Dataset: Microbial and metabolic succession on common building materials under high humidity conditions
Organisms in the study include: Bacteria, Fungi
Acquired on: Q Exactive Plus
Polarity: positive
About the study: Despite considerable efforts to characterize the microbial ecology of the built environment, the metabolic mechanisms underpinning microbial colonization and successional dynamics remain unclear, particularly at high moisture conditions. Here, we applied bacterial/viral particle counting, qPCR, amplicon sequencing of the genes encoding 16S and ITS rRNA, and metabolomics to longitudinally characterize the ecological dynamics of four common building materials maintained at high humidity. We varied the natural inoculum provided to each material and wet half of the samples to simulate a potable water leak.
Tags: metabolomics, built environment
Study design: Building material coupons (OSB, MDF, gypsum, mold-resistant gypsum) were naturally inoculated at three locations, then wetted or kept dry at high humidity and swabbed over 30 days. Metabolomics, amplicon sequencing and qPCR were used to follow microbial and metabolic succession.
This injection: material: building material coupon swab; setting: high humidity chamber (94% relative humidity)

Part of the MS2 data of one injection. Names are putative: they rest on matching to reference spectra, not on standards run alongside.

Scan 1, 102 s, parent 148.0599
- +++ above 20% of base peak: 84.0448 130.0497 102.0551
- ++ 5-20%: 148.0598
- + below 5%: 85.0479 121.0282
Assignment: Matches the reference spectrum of glutamic acid. Formula C5H9NO4, ion [M+H]+, structure NC(CCC(=O)O)C(=O)O.
Peaks:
84.0448 = C4H6NO+ (CH2O2 + H2O lost)
102.0551 = C4H8NO2+ (CH2O2 lost)
130.0497 = C5H8NO3+ (H2O lost)
148.0598 = C5H10NO4+ (precursor)

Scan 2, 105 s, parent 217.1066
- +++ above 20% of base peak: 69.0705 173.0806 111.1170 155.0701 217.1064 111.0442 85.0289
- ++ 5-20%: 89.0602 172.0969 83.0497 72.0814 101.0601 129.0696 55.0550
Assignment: Best ion formula, uncertain: C10H17O5+. Estimated probability 0.77.
Possible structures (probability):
Lactone G (AA-DEG), O=C1CCCCC(=O)OCCOCCO1 as [M+H]+ (0.20)
bis(2-hydroxyethyl) hexanedioate, O=C(CCCCC(=O)OCCO)OCCO as [M+H-H2O]+ (0.08)
other (0.72)
Peaks:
55.0550 = C4H7+
69.0705 = C5H9+
83.0497 = C5H7O+
85.0289 = C4H5O2+
89.0602 = C4H9O2+
101.0601 = C5H9O2+
111.0442 = C6H7O2+
111.1170 = C8H15+
155.0701 = C8H11O3+ (C2H6O2 lost)
173.0806 = C8H13O4+ (C2H4O lost)
217.1064 = C10H17O5+ (precursor)

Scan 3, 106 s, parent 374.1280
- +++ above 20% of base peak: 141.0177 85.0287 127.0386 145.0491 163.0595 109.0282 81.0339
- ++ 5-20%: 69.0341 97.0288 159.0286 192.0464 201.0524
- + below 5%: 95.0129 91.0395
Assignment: Likely formula C12H20O12 ([M+NH4]+, ion C12H24NO12+). Estimated probability 0.95.
Peaks:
69.0341 = C4H5O+
81.0339 = C5H5O+
85.0287 = C4H5O2+
91.0395 = C3H7O3+
95.0129 = C5H3O2+
97.0288 = C5H5O2+
109.0282 = C6H5O2+
127.0386 = C6H7O3+
141.0177 = C6H5O4+
145.0491 = C6H9O4+
159.0286 = C6H7O5+
163.0595 = C6H11O5+

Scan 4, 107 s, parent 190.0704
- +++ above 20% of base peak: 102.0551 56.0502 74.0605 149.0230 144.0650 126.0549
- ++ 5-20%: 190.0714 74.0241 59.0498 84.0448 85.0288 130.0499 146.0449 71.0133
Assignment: Likely formula C7H11NO5 ([M+H]+, ion C7H12NO5+). Estimated probability 0.85.
Peaks:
56.0502 = C3H6N+
59.0498 = C3H7O+
71.0133 = C3H3O2+
74.0241 = C2H4NO2+
74.0605 = C3H8NO+
84.0448 = C4H6NO+
85.0288 = C4H5O2+
102.0551 = C4H8NO2+ (C3H4O3 lost)
126.0549 = C6H8NO2+ (CH2O2 + H2O lost)
130.0499 = C5H8NO3+ (C2H4O2 lost)
144.0650 = C6H10NO3+ (CH2O2 lost)
146.0449 = C5H8NO4+ (C2H4O lost)
190.0714 = C7H12NO5+ (precursor)

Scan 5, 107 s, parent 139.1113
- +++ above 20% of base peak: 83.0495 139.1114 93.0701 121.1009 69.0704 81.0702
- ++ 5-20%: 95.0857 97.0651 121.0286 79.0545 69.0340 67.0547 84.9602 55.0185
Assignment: Composition C9H15O+; not identified further. Estimated probability 1.00.
Peaks:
55.0185 = C3H3O+ (C6H12 lost)
67.0547 = C5H7+ (C4H8O lost)
69.0340 = C4H5O+ (C5H10 lost)
69.0704 = C5H9+ (C4H6O lost)
79.0545 = C6H7+ (C3H8O lost)
81.0702 = C6H9+ (C3H6O lost)
83.0495 = C5H7O+ (C4H8 lost)
93.0701 = C7H9+ (C2H6O lost)
95.0857 = C7H11+ (C2H4O lost)
97.0651 = C6H9O+ (C3H6 lost)
121.1009 = C9H13+ (H2O lost)
139.1114 = C9H15O+ (precursor)

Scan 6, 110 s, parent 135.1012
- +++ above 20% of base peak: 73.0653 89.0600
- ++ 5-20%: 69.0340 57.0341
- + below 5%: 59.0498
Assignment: Composition C6H15O3+; not identified further. Likely class: Organooxygen compounds. Possibly formed in the source. Estimated probability 1.00.
Peaks:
57.0341 = C3H5O+ (C3H10O2 lost)
59.0498 = C3H7O+ (C3H8O2 lost)
69.0340 = C4H5O+ (C2H10O2 lost)
73.0653 = C4H9O+ (C2H6O2 lost)
89.0600 = C4H9O2+ (C2H6O lost)

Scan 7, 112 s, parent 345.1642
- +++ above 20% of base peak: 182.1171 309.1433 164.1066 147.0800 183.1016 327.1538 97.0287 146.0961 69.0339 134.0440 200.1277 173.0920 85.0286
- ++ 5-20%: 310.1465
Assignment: Likely formula C15H24N2O7 ([M+H]+, ion C15H25N2O7+). Likely class: Carboxylic acids and derivatives. Estimated probability 0.84.
Peaks:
69.0339 = C4H5O+
85.0286 = C4H5O2+
97.0287 = C5H5O2+
134.0440 = C4H8NO4+
146.0961 = C10H12N+
147.0800 = C10H11O+
164.1066 = C10H14NO+
173.0920 = C7H13N2O3+
182.1171 = C10H16NO2+
183.1016 = C10H15O3+
200.1277 = C10H18NO3+
309.1433 = C15H21N2O5+ (2 H2O lost)
327.1538 = C15H23N2O6+ (H2O lost)

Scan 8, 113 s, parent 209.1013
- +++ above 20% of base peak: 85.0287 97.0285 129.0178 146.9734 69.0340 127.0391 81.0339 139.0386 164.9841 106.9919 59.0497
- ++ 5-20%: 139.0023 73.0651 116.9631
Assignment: Likely formula C8H16O6 ([M+H]+, ion C8H17O6+). Estimated probability 0.97.
Peaks:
59.0497 = C3H7O+
69.0340 = C4H5O+
73.0651 = C4H9O+
81.0339 = C5H5O+
85.0287 = C4H5O2+
97.0285 = C5H5O2+
127.0391 = C6H7O3+ (C2H10O3 lost)
129.0178 = C5H5O4+ (C3H12O2 lost)
139.0386 = C7H7O3+ (CH10O3 lost)

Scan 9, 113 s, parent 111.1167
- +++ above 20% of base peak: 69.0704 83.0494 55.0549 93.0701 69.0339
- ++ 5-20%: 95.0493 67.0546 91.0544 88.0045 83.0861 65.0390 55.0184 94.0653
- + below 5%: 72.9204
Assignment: Composition C8H15+; not identified further. Estimated probability 1.00.
Peaks:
55.0549 = C4H7+ (C4H8 lost)
67.0546 = C5H7+ (C3H8 lost)
69.0704 = C5H9+ (C3H6 lost)
83.0861 = C6H11+ (C2H4 lost)

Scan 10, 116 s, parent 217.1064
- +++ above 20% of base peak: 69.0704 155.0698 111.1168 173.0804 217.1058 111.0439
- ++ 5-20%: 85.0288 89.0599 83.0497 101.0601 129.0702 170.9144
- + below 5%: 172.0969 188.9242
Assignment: Likely formula C10H16O5 ([M+H]+, ion C10H17O5+). Estimated probability 0.86.
Possible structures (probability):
Lactone G (AA-DEG), O=C1CCCCC(=O)OCCOCCO1 as [M+H]+ (0.30)
bis(2-hydroxyethyl) hexanedioate, O=C(CCCCC(=O)OCCO)OCCO as [M+H-H2O]+ (0.10)
6-[2-(2-hydroxyethoxy)ethoxy]-6-oxohexanoic acid, O=C(O)CCCCC(=O)OCCOCCO as [M+H-H2O]+ (0.03)
other (0.57)
Peaks:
69.0704 = C5H9+
83.0497 = C5H7O+
85.0288 = C4H5O2+
89.0599 = C4H9O2+
101.0601 = C5H9O2+
111.0439 = C6H7O2+
111.1168 = C8H15+
155.0698 = C8H11O3+ (C2H6O2 lost)
173.0804 = C8H13O4+ (C2H4O lost)
217.1058 = C10H17O5+ (precursor)

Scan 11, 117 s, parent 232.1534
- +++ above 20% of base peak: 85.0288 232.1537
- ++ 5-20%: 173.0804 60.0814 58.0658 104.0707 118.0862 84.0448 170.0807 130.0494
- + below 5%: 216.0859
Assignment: CAR 4:0, C11H21NO4, [M+H]+; acylcarnitine by its class-specific fragments. The spectrum gives chain length, not branching or attachment site.
Peaks:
58.0658 = C3H8N+
60.0814 = C3H10N+
84.0448 = C4H6NO+
85.0288 = C4H5O2+
104.0707 = C4H10NO2+
118.0862 = C5H12NO2+
130.0494 = C5H8NO3+
170.0807 = C8H12NO3+ (C3H10O lost)
173.0804 = C8H13O4+ (C3H9N lost)
232.1537 = C11H22NO4+ (precursor)

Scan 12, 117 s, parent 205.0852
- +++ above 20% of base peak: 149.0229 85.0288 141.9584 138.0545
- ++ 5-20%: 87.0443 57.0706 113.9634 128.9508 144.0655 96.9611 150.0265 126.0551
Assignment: Composition C12H13O3+; not identified further. Possibly formed in the source. Estimated probability 0.96.
Peaks:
57.0706 = C4H9+
85.0288 = C4H5O2+
87.0443 = C4H7O2+
149.0229 = C8H5O3+ (C4H8 lost)

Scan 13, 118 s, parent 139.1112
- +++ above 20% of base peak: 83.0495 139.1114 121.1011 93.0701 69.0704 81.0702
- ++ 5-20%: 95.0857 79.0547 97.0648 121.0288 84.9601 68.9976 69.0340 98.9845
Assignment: Composition C9H15O+; not identified further. Estimated probability 1.00.
Peaks:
69.0340 = C4H5O+ (C5H10 lost)
69.0704 = C5H9+ (C4H6O lost)
79.0547 = C6H7+ (C3H8O lost)
81.0702 = C6H9+ (C3H6O lost)
83.0495 = C5H7O+ (C4H8 lost)
93.0701 = C7H9+ (C2H6O lost)
95.0857 = C7H11+ (C2H4O lost)
97.0648 = C6H9O+ (C3H6 lost)
121.1011 = C9H13+ (H2O lost)
139.1114 = C9H15O+ (precursor)

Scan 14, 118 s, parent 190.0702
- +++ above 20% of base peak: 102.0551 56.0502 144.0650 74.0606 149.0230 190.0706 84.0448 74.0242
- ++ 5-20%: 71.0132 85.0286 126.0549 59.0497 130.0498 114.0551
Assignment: Likely formula C7H11NO5 ([M+H]+, ion C7H12NO5+). Estimated probability 0.85.
Peaks:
56.0502 = C3H6N+
59.0497 = C3H7O+
71.0132 = C3H3O2+
74.0242 = C2H4NO2+
74.0606 = C3H8NO+
84.0448 = C4H6NO+
85.0286 = C4H5O2+
102.0551 = C4H8NO2+ (C3H4O3 lost)
114.0551 = C5H8NO2+ (C2H4O3 lost)
126.0549 = C6H8NO2+ (CH2O2 + H2O lost)
130.0498 = C5H8NO3+ (C2H4O2 lost)
144.0650 = C6H10NO3+ (CH2O2 lost)
190.0706 = C7H12NO5+ (precursor)

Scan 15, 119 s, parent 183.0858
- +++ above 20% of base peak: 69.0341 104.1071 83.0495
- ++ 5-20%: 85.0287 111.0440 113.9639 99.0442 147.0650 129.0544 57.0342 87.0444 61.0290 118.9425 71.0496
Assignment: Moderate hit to Mannitol, OCC(O)C(O)C(O)C(O)CO; C6H14O6 as [M+H]+. The formula is firmer than the structure. Regioisomers cannot be ruled out by MS2.
Peaks:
57.0342 = C3H5O+
61.0290 = C2H5O2+
69.0341 = C4H5O+
71.0496 = C4H7O+
83.0495 = C5H7O+
85.0287 = C4H5O2+ (C2H10O4 lost)
87.0444 = C4H7O2+ (C2H8O4 lost)
99.0442 = C5H7O2+ (CH8O4 lost)
111.0440 = C6H7O2+ (H8O4 lost)
129.0544 = C6H9O3+ (3 H2O lost)
147.0650 = C6H11O4+ (2 H2O lost)

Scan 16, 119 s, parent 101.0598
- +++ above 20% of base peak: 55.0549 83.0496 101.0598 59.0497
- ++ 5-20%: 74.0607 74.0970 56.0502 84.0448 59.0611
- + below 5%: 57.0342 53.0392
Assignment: Composition C5H9O2+; not identified further. Possibly formed in the source. Estimated probability 1.00.
Peaks:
53.0392 = C4H5+ (CH4O2 lost)
55.0549 = C4H7+ (CH2O2 lost)
57.0342 = C3H5O+ (C2H4O lost)
59.0497 = C3H7O+ (C2H2O lost)
83.0496 = C5H7O+ (H2O lost)
101.0598 = C5H9O2+ (precursor)

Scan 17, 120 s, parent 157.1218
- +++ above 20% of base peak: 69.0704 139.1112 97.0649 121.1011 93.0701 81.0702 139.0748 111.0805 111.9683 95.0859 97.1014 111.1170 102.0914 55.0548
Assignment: Likely formula C9H16O2 ([M+H]+, ion C9H17O2+). Estimated probability 0.96.
Possible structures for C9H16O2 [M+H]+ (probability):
Delta-nonalactone, CCCCC1CCCC(=O)O1 (0.11)
Hept-trans-2-en-1-yl acetate, CCCCC=CCOC(C)=O (0.07)
Allyl hexanoate, C=CCOC(=O)CCCCC (0.07)
hex-2-en-1-yl propanoate, CCCC=CCOC(=O)CC (0.04)
other (0.71)
Peaks:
55.0548 = C4H7+
69.0704 = C5H9+ (C4H8O2 lost)
81.0702 = C6H9+ (C3H8O2 lost)
93.0701 = C7H9+ (C2H8O2 lost)
95.0859 = C7H11+ (C2H6O2 lost)
97.0649 = C6H9O+ (C3H8O lost)
97.1014 = C7H13+ (C2H4O2 lost)
111.0805 = C7H11O+ (C2H6O lost)
111.1170 = C8H15+ (CH2O2 lost)
121.1011 = C9H13+ (2 H2O lost)
139.1112 = C9H15O+ (H2O lost)

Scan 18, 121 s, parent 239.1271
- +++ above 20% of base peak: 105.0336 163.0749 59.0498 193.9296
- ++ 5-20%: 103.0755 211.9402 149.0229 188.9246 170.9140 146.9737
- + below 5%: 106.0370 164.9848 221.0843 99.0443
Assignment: Likely formula C13H18O4 ([M+H]+, ion C13H19O4+). Estimated probability 0.96.
Possible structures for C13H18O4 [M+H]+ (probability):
2-[2-(2-methoxyethoxy)ethoxy]-1-phenylethanone, COCCOCCOCC(=O)c1ccccc1 (0.14)
1-(2-hydroxypropoxy)propan-2-yl benzoate, CC(O)COCC(C)OC(=O)c1ccccc1 (0.09)
other (0.77)
Peaks:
59.0498 = C3H7O+
99.0443 = C5H7O2+
103.0755 = C5H11O2+
105.0336 = C7H5O+
163.0749 = C10H11O2+ (C3H8O2 lost)

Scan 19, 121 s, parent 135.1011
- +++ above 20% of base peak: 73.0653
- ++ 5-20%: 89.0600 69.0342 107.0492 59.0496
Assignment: Composition C6H15O3+; not identified further. Possibly formed in the source. Estimated probability 1.00.
Peaks:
59.0496 = C3H7O+ (C3H8O2 lost)
69.0342 = C4H5O+ (C2H10O2 lost)
73.0653 = C4H9O+ (C2H6O2 lost)
89.0600 = C4H9O2+ (C2H6O lost)

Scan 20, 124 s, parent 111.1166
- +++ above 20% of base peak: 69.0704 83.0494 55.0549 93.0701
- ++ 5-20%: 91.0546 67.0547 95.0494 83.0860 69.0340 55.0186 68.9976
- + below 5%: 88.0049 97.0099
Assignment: Composition C8H15+; not identified further. Estimated probability 1.00.
Peaks:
55.0549 = C4H7+ (C4H8 lost)
67.0547 = C5H7+ (C3H8 lost)
69.0704 = C5H9+ (C3H6 lost)
83.0860 = C6H11+ (C2H4 lost)

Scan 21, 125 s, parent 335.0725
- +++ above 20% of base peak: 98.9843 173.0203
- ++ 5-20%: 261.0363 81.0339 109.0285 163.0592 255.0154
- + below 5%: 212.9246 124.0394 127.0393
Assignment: Likely formula C9H19O11P ([M+H]+, ion C9H20O11P+). Likely class: Glycerophospholipids. Estimated probability 0.99.
Possible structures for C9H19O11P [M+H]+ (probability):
Glycerylphosphoinositol, O=P(O)(OCC(O)CO)OC1C(O)C(O)C(O)C(O)C1O (0.39)
O=P(O)(OCC(O)CO)OC1OC(CO)C(O)C(O)C1O (0.04)
O=P(O)(OC(CO)CO)OC1C(O)C(O)C(O)C(O)C1O (in silico) (0.03)
other (0.54)
Peaks:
81.0339 = C5H5O+
98.9843 = H4O4P+
109.0285 = C6H5O2+
127.0393 = C6H7O3+
163.0592 = C6H11O5+
173.0203 = C3H10O6P+
261.0363 = C6H14O9P+ (C3H6O2 lost)

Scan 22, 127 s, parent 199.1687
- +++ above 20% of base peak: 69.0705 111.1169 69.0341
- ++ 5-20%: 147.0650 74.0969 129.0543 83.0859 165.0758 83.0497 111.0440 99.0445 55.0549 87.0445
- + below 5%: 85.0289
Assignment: Composition C12H23O2+; not identified further. Estimated probability 0.91.
Peaks:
55.0549 = C4H7+
69.0341 = C4H5O+
69.0705 = C5H9+
83.0497 = C5H7O+
83.0859 = C6H11+
85.0289 = C4H5O2+
87.0445 = C4H7O2+
99.0445 = C5H7O2+
111.1169 = C8H15+ (C4H8O2 lost)

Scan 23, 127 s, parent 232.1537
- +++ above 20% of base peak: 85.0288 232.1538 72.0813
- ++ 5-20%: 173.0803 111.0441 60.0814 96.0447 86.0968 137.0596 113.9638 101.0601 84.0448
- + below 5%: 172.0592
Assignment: acylcarnitine; CAR 4:0; C11H21NO4; [M+H]+. Branching and the place of the chain on the backbone are not determined.
Peaks:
60.0814 = C3H10N+
72.0813 = C4H10N+
84.0448 = C4H6NO+
85.0288 = C4H5O2+
86.0968 = C5H12N+
96.0447 = C5H6NO+
101.0601 = C5H9O2+
111.0441 = C6H7O2+
137.0596 = C8H9O2+ (C3H13NO2 lost)
173.0803 = C8H13O4+ (C3H9N lost)
232.1538 = C11H22NO4+ (precursor)

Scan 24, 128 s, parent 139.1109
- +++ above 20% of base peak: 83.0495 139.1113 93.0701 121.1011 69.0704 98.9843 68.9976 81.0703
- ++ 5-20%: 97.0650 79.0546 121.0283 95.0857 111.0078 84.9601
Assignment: Composition C9H15O+; not identified further. Estimated probability 1.00.
Peaks:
69.0704 = C5H9+ (C4H6O lost)
79.0546 = C6H7+ (C3H8O lost)
81.0703 = C6H9+ (C3H6O lost)
83.0495 = C5H7O+ (C4H8 lost)
93.0701 = C7H9+ (C2H6O lost)
95.0857 = C7H11+ (C2H4O lost)
97.0650 = C6H9O+ (C3H6 lost)
121.1011 = C9H13+ (H2O lost)
139.1113 = C9H15O+ (precursor)

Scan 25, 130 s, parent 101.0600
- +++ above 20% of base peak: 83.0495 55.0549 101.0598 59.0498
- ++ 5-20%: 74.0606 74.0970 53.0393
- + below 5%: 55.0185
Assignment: Likely formula C5H8O2 ([M+H]+, ion C5H9O2+). Estimated probability 0.99.
Possible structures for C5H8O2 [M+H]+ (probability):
Acetylacetone, CC(=O)CC(C)=O (0.35)
4-Oxopentanal, CC(=O)CCC=O (0.10)
Glutaraldehyde, O=CCCCC=O (0.09)
other (0.46)
Peaks:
53.0393 = C4H5+ (CH4O2 lost)
55.0185 = C3H3O+ (C2H6O lost)
55.0549 = C4H7+ (CH2O2 lost)
59.0498 = C3H7O+ (C2H2O lost)
83.0495 = C5H7O+ (H2O lost)
101.0598 = C5H9O2+ (precursor)

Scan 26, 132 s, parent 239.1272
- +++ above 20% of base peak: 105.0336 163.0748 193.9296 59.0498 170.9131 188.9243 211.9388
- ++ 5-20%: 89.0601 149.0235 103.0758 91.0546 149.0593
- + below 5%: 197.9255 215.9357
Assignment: Likely formula C13H18O4 ([M+H]+, ion C13H19O4+). Estimated probability 0.93.
Possible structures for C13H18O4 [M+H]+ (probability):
2-[2-(2-methoxyethoxy)ethoxy]-1-phenylethanone, COCCOCCOCC(=O)c1ccccc1 (0.14)
1-(2-hydroxypropoxy)propan-2-yl benzoate, CC(O)COCC(C)OC(=O)c1ccccc1 (0.09)
other (0.77)
Peaks:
59.0498 = C3H7O+
89.0601 = C4H9O2+
91.0546 = C7H7+
103.0758 = C5H11O2+
105.0336 = C7H5O+
149.0593 = C9H9O2+ (C4H10O2 lost)
163.0748 = C10H11O2+ (C3H8O2 lost)

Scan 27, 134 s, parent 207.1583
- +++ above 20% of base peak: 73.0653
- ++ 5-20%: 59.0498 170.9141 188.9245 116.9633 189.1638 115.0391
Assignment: Likely formula C10H22O4 ([M+H]+, ion C10H23O4+). Estimated probability 0.95.
Possible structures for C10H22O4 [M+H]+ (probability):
COCC(C)OCC(C)OCC(C)O (0.24)
2-[2-(2-methoxypropoxy)propoxy]propan-1-ol, COC(C)COC(C)COC(C)CO (0.05)
other (0.71)
Peaks:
59.0498 = C3H7O+
73.0653 = C4H9O+

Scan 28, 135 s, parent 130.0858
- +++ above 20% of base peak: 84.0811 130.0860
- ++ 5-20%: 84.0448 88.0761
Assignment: Likely formula C6H11NO2 ([M+H]+, ion C6H12NO2+). Estimated probability 0.95.
Peaks:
84.0448 = C4H6NO+ (C2H6O lost)
84.0811 = C5H10N+ (CH2O2 lost)
88.0761 = C4H10NO+ (C2H2O lost)
130.0860 = C6H12NO2+ (precursor)

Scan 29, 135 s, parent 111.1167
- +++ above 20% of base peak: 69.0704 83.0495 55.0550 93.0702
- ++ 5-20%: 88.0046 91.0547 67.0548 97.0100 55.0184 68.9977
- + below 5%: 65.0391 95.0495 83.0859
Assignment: Composition C8H15+; not identified further. Estimated probability 1.00.
Peaks:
55.0550 = C4H7+ (C4H8 lost)
67.0548 = C5H7+ (C3H8 lost)
69.0704 = C5H9+ (C3H6 lost)
83.0859 = C6H11+ (C2H4 lost)

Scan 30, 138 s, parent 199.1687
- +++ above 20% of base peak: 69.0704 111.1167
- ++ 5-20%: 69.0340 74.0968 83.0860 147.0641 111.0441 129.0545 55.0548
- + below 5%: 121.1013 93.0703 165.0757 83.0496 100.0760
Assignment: Composition C12H23O2+; not identified further. Estimated probability 1.00.
Peaks:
55.0548 = C4H7+
69.0340 = C4H5O+
69.0704 = C5H9+
83.0496 = C5H7O+
83.0860 = C6H11+
93.0703 = C7H9+
111.1167 = C8H15+ (C4H8O2 lost)
121.1013 = C9H13+ (C3H10O2 lost)

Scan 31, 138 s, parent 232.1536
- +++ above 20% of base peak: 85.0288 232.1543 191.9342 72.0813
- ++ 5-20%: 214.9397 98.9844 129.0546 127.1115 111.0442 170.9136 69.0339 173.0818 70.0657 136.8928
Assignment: Composition C11H22NO4+; not identified further. Estimated probability 0.98.
Peaks:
69.0339 = C4H5O+
70.0657 = C4H8N+
72.0813 = C4H10N+
85.0288 = C4H5O2+
111.0442 = C6H7O2+
127.1115 = C8H15O+
129.0546 = C6H9O3+
232.1543 = C11H22NO4+ (precursor)

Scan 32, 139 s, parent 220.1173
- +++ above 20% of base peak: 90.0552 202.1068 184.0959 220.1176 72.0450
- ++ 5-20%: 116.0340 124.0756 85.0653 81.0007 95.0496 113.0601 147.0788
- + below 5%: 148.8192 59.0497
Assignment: Neutral formula C9H17NO5 ([M+H]+); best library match pantothenic acid, SMILES OCC(C)(C)C(O)C(=O)NCCC(=O)O. A positional isomer or stereoisomer could give the same spectrum.
Peaks:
72.0450 = C3H6NO+
85.0653 = C5H9O+
90.0552 = C3H8NO2+
95.0496 = C6H7O+
116.0340 = C4H6NO3+ from *C(=O)NCCC(=O)O
124.0756 = C7H10NO+ (C2H8O4 lost)
184.0959 = C9H14NO3+ (2 H2O lost)
202.1068 = C9H16NO4+ (H2O lost)
220.1176 = C9H18NO5+ (precursor)

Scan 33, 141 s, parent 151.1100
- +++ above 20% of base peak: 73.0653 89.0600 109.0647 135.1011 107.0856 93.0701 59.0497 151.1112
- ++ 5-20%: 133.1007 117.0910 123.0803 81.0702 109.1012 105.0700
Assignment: Composition C10H15O+; not identified further. Estimated probability 0.92.
Peaks:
59.0497 = C3H7O+ (C7H8 lost)
73.0653 = C4H9O+ (C6H6 lost)
81.0702 = C6H9+ (C4H6O lost)
93.0701 = C7H9+ (C3H6O lost)
105.0700 = C8H9+ (C2H6O lost)
107.0856 = C8H11+ (C2H4O lost)
109.0647 = C7H9O+ (C3H6 lost)
109.1012 = C8H13+ (C2H2O lost)
123.0803 = C8H11O+ (C2H4 lost)
133.1007 = C10H13+ (H2O lost)
151.1112 = C10H15O+ (precursor)
